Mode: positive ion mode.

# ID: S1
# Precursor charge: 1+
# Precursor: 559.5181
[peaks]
1. 95.0851;52 C7H11+
2. 97.1005;23 C7H13+
3. 109.1011;42 C8H13+
4. 123.1166;28 C9H15+
5. 133.1011;28 C10H13+
6. 161.1325;29 C12H17+
7. 245.2271;96 C18H29+
8. 263.2372;100 C18H31O+
9. 280.2629;30 C18H34NO+
10. 541.4622;40
Annotation: Ion formula C36H67N2O2+; adduct and structure open. Estimated probability 0.90. Observed at 8.2 min.

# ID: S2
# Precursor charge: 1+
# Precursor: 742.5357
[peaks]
1. 95.0853;5 C7H11+
2. 109.1011;4
3. 124.9998;3
4. 135.1169;3
5. 184.0733;100 C5H15NO4P+
6. 263.2371;4 C18H31O+
7. 265.2525;6 C18H33O+
8. 306.2792;3
9. 601.5190;51 C39H69O4+
10. 602.5224;43
Annotation: Ion formula C41H77NO8P+; adduct and structure open. Estimated probability 0.99. Observed at 19.4 min.

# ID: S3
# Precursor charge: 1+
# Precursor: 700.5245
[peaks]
1. 95.0853;4 C7H11+
2. 266.2846;9 C18H36N+
3. 337.2742;100 C21H37O3+
4. 338.2776;17
5. 364.2614;18 C18H39NO4P+
Annotation: [M+H]+ of PE O-34:3, C39H74NO7P; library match, given at the level the spectrum supports. Sum composition; the individual chains are not resolved. Observed at 20.3 min.

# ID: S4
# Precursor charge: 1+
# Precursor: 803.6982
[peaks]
1. 184.0752;100 C12H10NO+
2. 744.6495;11
3. 785.7175;11
Annotation: Ion C46H96N2O6P+, likely [M+H]+ of C46H95N2O6P; structure open. Estimated probability 0.91. Observed at 24.0 min.

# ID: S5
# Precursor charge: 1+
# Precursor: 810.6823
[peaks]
1. 252.2687;21 C17H34N+
2. 264.2684;100 C18H34N+
3. 265.2719;4
4. 282.2792;9 C18H36NO+
5. 630.6185;10 C42H80NO2+
6. 632.6342;7 C42H82NO2+
Annotation: hexosylceramide; HexCer 18:1;O2/24:1; C48H91NO8; [M+H]+. Observed at 24.1 min.

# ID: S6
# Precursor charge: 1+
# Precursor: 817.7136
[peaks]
1. 124.9998;4
2. 184.0733;100 C5H15NO4P+
3. 185.0769;5
4. 758.5816;6
Annotation: Lipid: SM 42:0;O2 (C47H97N2O6P, [M+H]+). Observed at 24.4 min.

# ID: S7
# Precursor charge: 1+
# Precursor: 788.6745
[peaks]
1. 489.4005;21
2. 491.4146;35
3. 493.4133;25 C30H55NO4+•
4. 517.4133;6
5. 571.5015;6
6. 573.5045;5
7. 599.5162;36
8. 601.5193;9
9. 753.6338;12
10. 771.6472;100 C49H87O6+ (loss of NH3)
Annotation: Ion formula C49H90NO6+; adduct and structure open. Estimated probability 0.91. Observed at 25.5 min.

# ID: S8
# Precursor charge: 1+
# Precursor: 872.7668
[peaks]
1. 573.5435;15 C35H73O5+
2. 575.5370;51 C38H71O3+
3. 577.5137;16
4. 599.5133;53
5. 601.5159;6
6. 837.7519;9
7. 855.7405;100 C55H99O6+ (loss of NH3)
Annotation: Ion formula C55H102NO6+; adduct and structure open. Likely class: Glycerolipids. Estimated probability 0.97. Observed at 27.2 min.

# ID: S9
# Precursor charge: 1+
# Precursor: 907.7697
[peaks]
1. 100.8650;6
2. 601.5197;8 C39H69O4+
3. 603.5349;12 C39H71O4+
4. 604.5385;3
5. 605.5508;8 C39H73O4+
6. 623.5018;12 C39H68NaO4+
7. 625.5167;14
8. 626.5212;4
9. 627.5323;8
10. 907.7731;100 precursor
Annotation: Ion C57H104NaO6+, likely [M+Na]+ of C57H104O6; structure open. Estimated probability 0.98. Observed at 28.2 min.

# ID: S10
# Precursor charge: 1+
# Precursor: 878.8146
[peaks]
1. 577.6291;84 C40H81O+
2. 579.5326;100 C37H71O4+
3. 605.5630;89
4. 861.9070;10
Annotation: Ion C55H108NO6+, likely [M+NH4]+ of C55H104O6; structure open. Estimated probability 0.99. Observed at 28.7 min.

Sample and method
Organism or sample type: Homo sapiens
Method: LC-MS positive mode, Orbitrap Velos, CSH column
Extract: modified Folch chloroform/methanol
Material: plasma
Data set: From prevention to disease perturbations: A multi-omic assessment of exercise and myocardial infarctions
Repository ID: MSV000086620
